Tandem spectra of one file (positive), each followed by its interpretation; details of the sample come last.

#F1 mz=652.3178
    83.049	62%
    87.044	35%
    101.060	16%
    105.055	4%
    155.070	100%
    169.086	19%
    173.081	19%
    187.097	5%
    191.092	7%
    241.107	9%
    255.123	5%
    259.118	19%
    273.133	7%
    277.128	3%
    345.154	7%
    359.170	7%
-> C29H50NO15+; most likely C29H46O15 as [M+NH4]+. No structure assigned. Class: Carboxylic acids and derivatives. tR 9.4 min.
Peak formulas, by exact mass: 359.170 C17H27O8+; 345.154 C16H25O8+; 273.133 C13H21O6+; 259.118 C12H19O6+; 255.123 C13H19O5+; 241.107 C12H17O5+; 191.092 C8H15O5+; 187.097 C9H15O4+; 173.081 C8H13O4+; 169.086 C9H13O3+; 155.070 C8H11O3+; 105.055 C4H9O3+; 101.060 C5H9O2+; 87.044 C4H7O2+; 83.049 C5H7O+

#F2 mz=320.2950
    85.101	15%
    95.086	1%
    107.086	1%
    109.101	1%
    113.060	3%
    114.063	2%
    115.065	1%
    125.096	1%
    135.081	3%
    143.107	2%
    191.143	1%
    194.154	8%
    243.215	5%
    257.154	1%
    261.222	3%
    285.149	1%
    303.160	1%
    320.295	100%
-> The ion is C21H38NO+. tR 9.4 min.
Peak formulas, by exact mass: 320.295 C21H38NO+ (precursor); 261.222 C18H29O+ (loss of C3H9N); 194.154 C12H20NO+ (loss of C9H18); 191.143 C13H19O+ (loss of C8H19N); 135.081 C9H11O+ (loss of C12H27N); 125.096 C8H13O+ (loss of C13H25N); 109.101 C8H13+; 107.086 C8H11+; 95.086 C7H11+; 85.101 C6H13+

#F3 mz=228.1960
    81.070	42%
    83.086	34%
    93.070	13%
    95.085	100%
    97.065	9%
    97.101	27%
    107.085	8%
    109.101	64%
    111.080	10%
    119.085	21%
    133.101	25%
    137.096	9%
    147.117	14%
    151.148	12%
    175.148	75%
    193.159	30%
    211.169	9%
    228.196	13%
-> The ion is C13H26NO2+. Class: Fatty Acyls. tR 9.4 min.
Peak formulas, by exact mass: 228.196 C13H26NO2+ (precursor); 211.169 C13H23O2+ (loss of NH3); 193.159 C13H21O+ (loss of H2O + NH3); 175.148 C13H19+ (loss of 2 H2O + NH3); 151.148 C11H19+ (loss of C2H7NO2); 147.117 C11H15+ (loss of C2H11NO2); 133.101 C10H13+ (loss of C3H13NO2); 119.085 C9H11+ (loss of C4H15NO2); 111.080 C7H11O+ (loss of C6H15NO); 109.101 C8H13+ (loss of C5H13NO2); 107.085 C8H11+ (loss of C5H15NO2); 97.101 C7H13+ (loss of C6H13NO2); 97.065 C6H9O+ (loss of C7H17NO); 95.085 C7H11+ (loss of C6H15NO2); 93.070 C7H9+ (loss of C6H17NO2); 83.086 C6H11+ (loss of C7H15NO2); 81.070 C6H9+ (loss of C7H17NO2)

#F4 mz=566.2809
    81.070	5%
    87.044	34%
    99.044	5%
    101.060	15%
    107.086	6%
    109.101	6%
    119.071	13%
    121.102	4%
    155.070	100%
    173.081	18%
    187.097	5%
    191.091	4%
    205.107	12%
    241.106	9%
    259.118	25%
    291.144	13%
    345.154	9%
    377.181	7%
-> C25H44NO13+; most likely C25H40O13 as [M+NH4]+. No structure assigned. Class: Carboxylic acids and derivatives. tR 9.4 min.
Peak formulas, by exact mass: 377.181 C17H29O9+ (loss of C8H15NO4); 345.154 C16H25O8+; 291.144 C13H23O7+; 259.118 C12H19O6+; 241.106 C12H17O5+; 205.107 C9H17O5+; 191.091 C8H15O5+; 187.097 C9H15O4+; 173.081 C8H13O4+; 155.070 C8H11O3+; 121.102 C9H13+; 119.071 C5H11O3+; 109.101 C8H13+; 107.086 C8H11+; 101.060 C5H9O2+; 99.044 C5H7O2+; 87.044 C4H7O2+; 81.070 C6H9+
Chance of each structure for C25H40O13 [M+NH4]+: COC(=O)CC(C)OC(=O)CC(C)OC(=O)CC(C)OC(=O)CC(C)OC(=O)CC(C)OC(=O)CC(C)O (in silico) 0.16; none of these 0.84

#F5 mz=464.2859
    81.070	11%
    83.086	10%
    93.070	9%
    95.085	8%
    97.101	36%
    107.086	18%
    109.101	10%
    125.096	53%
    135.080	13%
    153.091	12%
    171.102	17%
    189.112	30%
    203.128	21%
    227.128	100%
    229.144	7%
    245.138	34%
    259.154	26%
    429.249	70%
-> C22H42NO9+; most likely C22H38O9 as [M+NH4]+. No structure assigned. tR 9.4 min.
Peak formulas, by exact mass: 429.249 C22H37O8+ (loss of H2O + NH3); 259.154 C13H23O5+; 245.138 C12H21O5+; 229.144 C12H21O4+; 227.128 C12H19O4+; 203.128 C10H19O4+; 189.112 C9H17O4+; 171.102 C9H15O3+; 153.091 C9H13O2+; 135.080 C9H11O+; 125.096 C8H13O+; 109.101 C8H13+; 107.086 C8H11+; 97.101 C7H13+; 95.085 C7H11+; 93.070 C7H9+; 83.086 C6H11+; 81.070 C6H9+
Chance of each structure for C22H38O9 [M+NH4]+: COC(=O)CCCCCCCC(=O)OCC(O)COC(=O)CCCCCCCC(=O)O (in silico) 0.05; COC(=O)CCCCCCCC(=O)OC(CO)COC(=O)CCCCCCCC(=O)O (in silico) 0.04; COC(=O)CCCCCCCC(=O)OCC(CO)OC(=O)CCCCCCCC(=O)O (in silico) 0.04; none of these 0.87

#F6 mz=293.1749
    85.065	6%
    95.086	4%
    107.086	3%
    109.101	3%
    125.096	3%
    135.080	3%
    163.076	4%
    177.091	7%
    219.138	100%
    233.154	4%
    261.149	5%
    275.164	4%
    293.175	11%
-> The ion is C17H25O4+. tR 9.4 min.
Peak formulas, by exact mass: 293.175 C17H25O4+ (precursor); 261.149 C16H21O3+ (loss of CH4O); 233.154 C15H21O2+ (loss of C2H4O2); 219.138 C14H19O2+ (loss of C3H6O2); 177.091 C11H13O2+ (loss of C6H12O2); 85.065 C5H9O+

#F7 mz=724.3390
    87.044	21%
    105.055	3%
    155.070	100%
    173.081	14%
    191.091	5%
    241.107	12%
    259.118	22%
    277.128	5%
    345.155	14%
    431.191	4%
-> C32H54NO17+; most likely C32H50O17 as [M+NH4]+. No structure assigned. Class: Carboxylic acids and derivatives. tR 9.4 min.
Peak formulas, by exact mass: 345.155 C16H25O8+; 277.128 C12H21O7+; 259.118 C12H19O6+; 241.107 C12H17O5+; 191.091 C8H15O5+; 173.081 C8H13O4+; 155.070 C8H11O3+; 87.044 C4H7O2+
Chance of each structure for C32H50O17 [M+NH4]+: CC(O)CC(=O)OC(C)CC(=O)OC(C)CC(=O)OC(C)CC(=O)OC(C)CC(=O)OC(C)CC(=O)OC(C)CC(=O)OC(C)CC(=O)O (in silico) 0.24; none of these 0.76

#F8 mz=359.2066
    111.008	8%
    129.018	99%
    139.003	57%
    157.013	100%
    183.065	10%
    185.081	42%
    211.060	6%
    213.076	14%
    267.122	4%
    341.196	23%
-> The ion is C18H31O7+. Class: Carboxylic acids and derivatives. tR 9.5 min.
Peak formulas, by exact mass: 341.196 C18H29O6+ (loss of H2O); 213.076 C10H13O5+ (loss of C8H18O2); 185.081 C9H13O4+ (loss of C9H18O3); 183.065 C9H11O4+ (loss of C9H20O3); 157.013 C6H5O5+; 129.018 C5H5O4+; 111.008 C5H3O3+

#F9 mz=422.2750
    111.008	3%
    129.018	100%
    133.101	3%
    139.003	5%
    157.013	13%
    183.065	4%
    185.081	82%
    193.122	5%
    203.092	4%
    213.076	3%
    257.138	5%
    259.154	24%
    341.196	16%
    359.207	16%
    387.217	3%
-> C20H40NO8+; most likely C20H36O8 as [M+NH4]+. No structure assigned. tR 9.5 min.
Peak formulas, by exact mass: 359.207 C18H31O7+ (loss of C2H9NO); 341.196 C18H29O6+ (loss of C2H11NO2); 259.154 C13H23O5+ (loss of C7H17NO3); 193.122 C12H17O2+; 185.081 C9H13O4+; 183.065 C9H11O4+; 157.013 C6H5O5+; 129.018 C5H5O4+

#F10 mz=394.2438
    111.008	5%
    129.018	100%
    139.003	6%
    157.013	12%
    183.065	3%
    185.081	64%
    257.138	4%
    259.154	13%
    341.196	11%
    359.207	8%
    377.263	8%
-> C18H36NO8+; most likely C18H32O8 as [M+NH4]+. No structure assigned. tR 9.5 min.
Peak formulas, by exact mass: 359.207 C18H31O7+ (loss of H2O + NH3); 341.196 C18H29O6+ (loss of 2 H2O + NH3); 259.154 C13H23O5+ (loss of C5H13NO3); 185.081 C9H13O4+; 157.013 C6H5O5+; 129.018 C5H5O4+; 111.008 C5H3O3+

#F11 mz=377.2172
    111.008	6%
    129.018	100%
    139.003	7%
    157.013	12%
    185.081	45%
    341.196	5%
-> C18H33O8+; most likely C18H32O8 as [M+H]+. No structure assigned. tR 9.5 min.
Peak formulas, by exact mass: 341.196 C18H29O6+ (loss of 2 H2O); 185.081 C9H13O4+ (loss of C9H20O4); 157.013 C6H5O5+; 129.018 C5H5O4+; 111.008 C5H3O3+

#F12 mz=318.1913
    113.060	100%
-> C15H28NO6+; most likely C15H24O6 as [M+NH4]+. No structure assigned. tR 9.5 min.
Peak formulas, by exact mass: 113.060 C6H9O2+

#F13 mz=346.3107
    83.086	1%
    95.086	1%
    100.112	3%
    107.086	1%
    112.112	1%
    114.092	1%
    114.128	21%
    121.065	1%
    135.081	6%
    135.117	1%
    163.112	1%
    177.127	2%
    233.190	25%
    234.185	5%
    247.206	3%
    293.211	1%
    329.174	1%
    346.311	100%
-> C23H40NO+; most likely C23H39NO as [M+H]+. No structure assigned. tR 9.5 min.
Peak formulas, by exact mass: 346.311 C23H40NO+ (precursor); 247.206 C17H27O+ (loss of C6H13N); 234.185 C15H24NO+ (loss of C8H16); 233.190 C16H25O+ (loss of C7H15N); 177.127 C12H17O+ (loss of C11H23N); 163.112 C11H15O+ (loss of C12H25N); 135.117 C10H15+; 135.081 C9H11O+; 114.128 C7H16N+; 114.092 C6H12NO+; 100.112 C6H14N+; 83.086 C6H11+

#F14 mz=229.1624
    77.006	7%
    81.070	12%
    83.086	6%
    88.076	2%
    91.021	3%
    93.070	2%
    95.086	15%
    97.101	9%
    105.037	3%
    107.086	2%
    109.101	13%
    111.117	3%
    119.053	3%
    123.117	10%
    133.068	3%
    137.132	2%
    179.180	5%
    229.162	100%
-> C13H25OS+; most likely C13H24OS as [M+H]+. No structure assigned. tR 9.5 min.
Peak formulas, by exact mass: 229.162 C13H25OS+ (precursor); 179.180 C13H23+ (loss of H2OS); 137.132 C10H17+ (loss of C3H8OS); 133.068 C6H13OS+ (loss of C7H12); 123.117 C9H15+ (loss of C4H10OS); 119.053 C5H11OS+ (loss of C8H14); 111.117 C8H15+ (loss of C5H10OS); 109.101 C8H13+ (loss of C5H12OS); 107.086 C8H11+ (loss of C5H14OS); 105.037 C4H9OS+ (loss of C9H16); 97.101 C7H13+ (loss of C6H12OS); 95.086 C7H11+ (loss of C6H14OS); 93.070 C7H9+ (loss of C6H16OS); 91.021 C3H7OS+ (loss of C10H18); 83.086 C6H11+ (loss of C7H14OS); 81.070 C6H9+ (loss of C7H16OS); 77.006 C2H5OS+ (loss of C11H20)

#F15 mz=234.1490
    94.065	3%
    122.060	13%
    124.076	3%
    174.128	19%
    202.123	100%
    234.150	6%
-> The ion is C14H20NO2+. tR 9.6 min.
Peak formulas, by exact mass: 234.150 C14H20NO2+ (precursor); 202.123 C13H16NO+ (loss of CH4O); 174.128 C12H16N+ (loss of C2H4O2); 122.060 C7H8NO+ (loss of C7H12O)

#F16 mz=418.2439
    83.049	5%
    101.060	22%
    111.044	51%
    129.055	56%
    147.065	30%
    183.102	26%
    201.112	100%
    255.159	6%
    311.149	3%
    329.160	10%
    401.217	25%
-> [M+NH4]+ of C20H32O8. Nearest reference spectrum (AA-BD)2 cylic, O=C1CCCCC(=O)OCCCCOC(=O)CCCCC(=O)OCCCCO1; the fit is partial, so an isomer is as likely. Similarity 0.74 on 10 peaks. tR 9.6 min.
Peak formulas, by exact mass: 401.217 C20H33O8+ (loss of NH3); 255.159 C14H23O4+ (loss of C6H13NO4); 201.112 C10H17O4+; 183.102 C10H15O3+; 147.065 C6H11O4+; 129.055 C6H9O3+; 111.044 C6H7O2+; 101.060 C5H9O2+; 83.049 C5H7O+

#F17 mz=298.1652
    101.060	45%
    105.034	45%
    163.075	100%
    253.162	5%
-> C15H24NO5+; most likely C15H20O5 as [M+NH4]+. No structure assigned. Class: Benzene and substituted derivatives. tR 9.6 min.
Peak formulas, by exact mass: 163.075 C10H11O2+ (loss of C5H13NO3); 105.034 C7H5O+ (loss of C8H19NO4); 101.060 C5H9O2+ (loss of C10H15NO3)

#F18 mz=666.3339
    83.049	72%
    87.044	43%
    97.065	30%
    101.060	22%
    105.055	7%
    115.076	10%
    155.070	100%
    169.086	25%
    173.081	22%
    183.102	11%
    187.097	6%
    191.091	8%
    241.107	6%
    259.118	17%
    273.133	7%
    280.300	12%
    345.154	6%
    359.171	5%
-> C30H52NO15+; most likely C30H48O15 as [M+NH4]+. No structure assigned. Class: Carboxylic acids and derivatives. tR 9.6 min.
Peak formulas, by exact mass: 359.171 C17H27O8+; 345.154 C16H25O8+; 280.300 C19H38N+; 273.133 C13H21O6+; 259.118 C12H19O6+; 241.107 C12H17O5+; 191.091 C8H15O5+; 187.097 C9H15O4+; 183.102 C10H15O3+; 173.081 C8H13O4+; 169.086 C9H13O3+; 155.070 C8H11O3+; 115.076 C6H11O2+; 105.055 C4H9O3+; 101.060 C5H9O2+; 97.065 C6H9O+; 87.044 C4H7O2+; 83.049 C5H7O+

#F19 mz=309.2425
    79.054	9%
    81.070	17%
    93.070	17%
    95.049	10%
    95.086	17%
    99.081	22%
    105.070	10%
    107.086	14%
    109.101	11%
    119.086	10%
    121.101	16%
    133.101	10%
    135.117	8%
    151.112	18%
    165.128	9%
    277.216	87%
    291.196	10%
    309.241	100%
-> The ion is C19H33O3+. tR 9.7 min.
Peak formulas, by exact mass: 309.241 C19H33O3+ (precursor); 277.216 C18H29O2+ (loss of CH4O); 165.128 C11H17O+ (loss of C8H16O2); 151.112 C10H15O+ (loss of C9H18O2); 135.117 C10H15+ (loss of C9H18O3); 133.101 C10H13+ (loss of C9H20O3); 121.101 C9H13+ (loss of C10H20O3); 119.086 C9H11+ (loss of C10H22O3); 109.101 C8H13+; 107.086 C8H11+; 105.070 C8H9+; 99.081 C6H11O+; 95.086 C7H11+; 95.049 C6H7O+; 93.070 C7H9+; 81.070 C6H9+; 79.054 C6H7+

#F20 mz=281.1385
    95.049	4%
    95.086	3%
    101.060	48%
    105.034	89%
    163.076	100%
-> C15H21O5+; most likely C15H20O5 as [M+H]+. No structure assigned. Class: Benzene and substituted derivatives. tR 9.7 min.
Peak formulas, by exact mass: 163.076 C10H11O2+ (loss of C5H10O3); 105.034 C7H5O+ (loss of C8H16O4); 101.060 C5H9O2+ (loss of C10H12O3)

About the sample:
Source given for the study: environmental samples
Instrument: Q Exactive
Study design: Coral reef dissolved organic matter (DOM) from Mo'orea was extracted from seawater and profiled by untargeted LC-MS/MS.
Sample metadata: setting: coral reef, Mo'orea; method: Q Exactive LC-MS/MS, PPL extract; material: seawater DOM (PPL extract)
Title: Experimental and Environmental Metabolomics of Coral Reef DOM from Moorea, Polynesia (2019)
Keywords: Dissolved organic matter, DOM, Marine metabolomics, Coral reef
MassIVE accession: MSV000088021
